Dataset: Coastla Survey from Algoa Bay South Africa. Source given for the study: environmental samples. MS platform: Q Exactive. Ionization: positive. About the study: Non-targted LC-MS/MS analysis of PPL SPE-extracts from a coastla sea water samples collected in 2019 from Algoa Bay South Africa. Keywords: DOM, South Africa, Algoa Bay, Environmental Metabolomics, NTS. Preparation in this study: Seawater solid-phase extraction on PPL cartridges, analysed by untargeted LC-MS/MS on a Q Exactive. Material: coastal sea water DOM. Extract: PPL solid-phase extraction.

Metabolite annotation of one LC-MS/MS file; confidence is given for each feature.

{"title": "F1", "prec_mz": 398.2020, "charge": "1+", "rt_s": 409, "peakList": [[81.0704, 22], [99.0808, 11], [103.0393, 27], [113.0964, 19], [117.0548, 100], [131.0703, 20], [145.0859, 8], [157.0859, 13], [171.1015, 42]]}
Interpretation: The ion is C16H32NO10+. This ion alone may not settle the call. Estimated probability 0.92.
Annotated peaks: 171.1015 C9H15O3+ | 157.0859 C8H13O3+ | 145.0859 C7H13O3+ | 131.0703 C6H11O3+ | 117.0548 C5H9O3+ | 113.0964 C7H13O+ | 103.0393 C4H7O3+ | 99.0808 C6H11O+ | 81.0704 C6H9+

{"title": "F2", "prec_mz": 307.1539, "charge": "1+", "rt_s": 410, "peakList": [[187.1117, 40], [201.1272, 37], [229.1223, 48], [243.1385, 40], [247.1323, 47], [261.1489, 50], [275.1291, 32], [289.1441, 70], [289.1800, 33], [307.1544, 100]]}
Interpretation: The ion is C17H23O5+. Estimated probability 1.00.
Annotated peaks: 307.1544 C17H23O5+ (precursor) | 289.1441 C17H21O4+ (H2O lost) | 261.1489 C16H21O3+ (CH2O2 lost) | 247.1323 C15H19O3+ (C2H4O2 lost) | 243.1385 C16H19O2+ (CH2O2 + H2O lost) | 229.1223 C15H17O2+ (C2H6O3 lost) | 201.1272 C14H17O+ | 187.1117 C13H15O+

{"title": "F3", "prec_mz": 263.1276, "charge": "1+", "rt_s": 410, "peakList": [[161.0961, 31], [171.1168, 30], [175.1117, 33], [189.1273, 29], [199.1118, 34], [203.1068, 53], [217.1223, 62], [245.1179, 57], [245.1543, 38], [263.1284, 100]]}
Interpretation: The ion is C15H19O4+. Estimated probability 1.00.
Annotated peaks: 263.1284 C15H19O4+ (precursor) | 245.1179 C15H17O3+ (H2O lost) | 217.1223 C14H17O2+ (CH2O2 lost) | 203.1068 C13H15O2+ (C2H4O2 lost) | 199.1118 C14H15O+ (CH2O2 + H2O lost) | 189.1273 C13H17O+ (C2H2O3 lost) | 175.1117 C12H15O+ (C3H4O3 lost) | 171.1168 C13H15+ (C2H4O4 lost) | 161.0961 C11H13O+

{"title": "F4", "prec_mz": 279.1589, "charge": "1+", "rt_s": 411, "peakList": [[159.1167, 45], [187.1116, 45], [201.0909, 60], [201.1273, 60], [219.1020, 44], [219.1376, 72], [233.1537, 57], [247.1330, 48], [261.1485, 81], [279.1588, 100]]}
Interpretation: The ion is C16H23O4+. Estimated probability 1.00.
Annotated peaks: 279.1588 C16H23O4+ (precursor) | 261.1485 C16H21O3+ (H2O lost) | 247.1330 C15H19O3+ (CH4O lost) | 233.1537 C15H21O2+ (CH2O2 lost) | 219.1376 C14H19O2+ (C2H4O2 lost) | 219.1020 C13H15O3+ (C3H8O lost) | 201.1273 C14H17O+ (C2H6O3 lost) | 201.0909 C13H13O2+ (C3H10O2 lost) | 187.1116 C13H15O+ (C3H8O3 lost) | 159.1167 C12H15+

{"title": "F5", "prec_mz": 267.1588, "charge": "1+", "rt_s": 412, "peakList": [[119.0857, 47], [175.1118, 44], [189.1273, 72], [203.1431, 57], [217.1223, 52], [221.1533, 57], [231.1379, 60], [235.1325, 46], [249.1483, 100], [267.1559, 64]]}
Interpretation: The ion is C15H23O4+. Estimated probability 1.00.
Annotated peaks: 249.1483 C15H21O3+ (H2O lost) | 235.1325 C14H19O3+ (CH4O lost) | 231.1379 C15H19O2+ (2 H2O lost) | 221.1533 C14H21O2+ (CH2O2 lost) | 217.1223 C14H17O2+ (CH6O2 lost) | 203.1431 C14H19O+ (CH2O2 + H2O lost) | 189.1273 C13H17O+ (C2H6O3 lost) | 175.1118 C12H15O+ (C3H8O3 lost) | 119.0857 C9H11+

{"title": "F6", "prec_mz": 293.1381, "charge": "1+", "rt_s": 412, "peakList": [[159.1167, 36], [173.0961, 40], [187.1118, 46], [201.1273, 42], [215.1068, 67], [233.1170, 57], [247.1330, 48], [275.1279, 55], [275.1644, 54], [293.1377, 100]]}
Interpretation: The ion is C16H21O5+. Estimated probability 1.00.
Annotated peaks: 293.1377 C16H21O5+ (precursor) | 275.1279 C16H19O4+ (H2O lost) | 247.1330 C15H19O3+ (CH2O2 lost) | 233.1170 C14H17O3+ (C2H4O2 lost) | 215.1068 C14H15O2+ (C2H6O3 lost) | 201.1273 C14H17O+ (C2H4O4 lost) | 187.1118 C13H15O+ | 173.0961 C12H13O+ | 159.1167 C12H15+

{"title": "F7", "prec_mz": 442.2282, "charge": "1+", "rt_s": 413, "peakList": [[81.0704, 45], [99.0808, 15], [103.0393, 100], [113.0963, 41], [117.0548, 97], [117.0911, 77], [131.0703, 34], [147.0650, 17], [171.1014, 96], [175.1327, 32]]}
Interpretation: Ion C18H36NO11+; neutral C18H32O11, RDBE 3; structure open.
Annotated peaks: 175.1327 C9H19O3+ | 171.1014 C9H15O3+ | 147.0650 C6H11O4+ | 131.0703 C6H11O3+ | 117.0911 C6H13O2+ | 117.0548 C5H9O3+ | 113.0963 C7H13O+ | 103.0393 C4H7O3+ | 99.0808 C6H11O+ | 81.0704 C6H9+

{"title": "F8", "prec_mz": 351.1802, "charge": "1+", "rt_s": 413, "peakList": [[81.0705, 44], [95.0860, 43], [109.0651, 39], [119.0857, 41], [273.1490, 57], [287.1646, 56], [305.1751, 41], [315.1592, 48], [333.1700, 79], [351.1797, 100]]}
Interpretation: C19H27O6+; most likely C19H26O6 as [M+H]+. No structure assigned. Estimated probability 0.88.
Annotated peaks: 351.1797 C19H27O6+ (precursor) | 333.1700 C19H25O5+ (H2O lost) | 315.1592 C19H23O4+ (2 H2O lost) | 305.1751 C18H25O4+ (CH2O2 lost) | 287.1646 C18H23O3+ (CH2O2 + H2O lost) | 273.1490 C17H21O3+ (C2H6O3 lost) | 119.0857 C9H11+ | 109.0651 C7H9O+ | 95.0860 C7H11+ | 81.0705 C6H9+
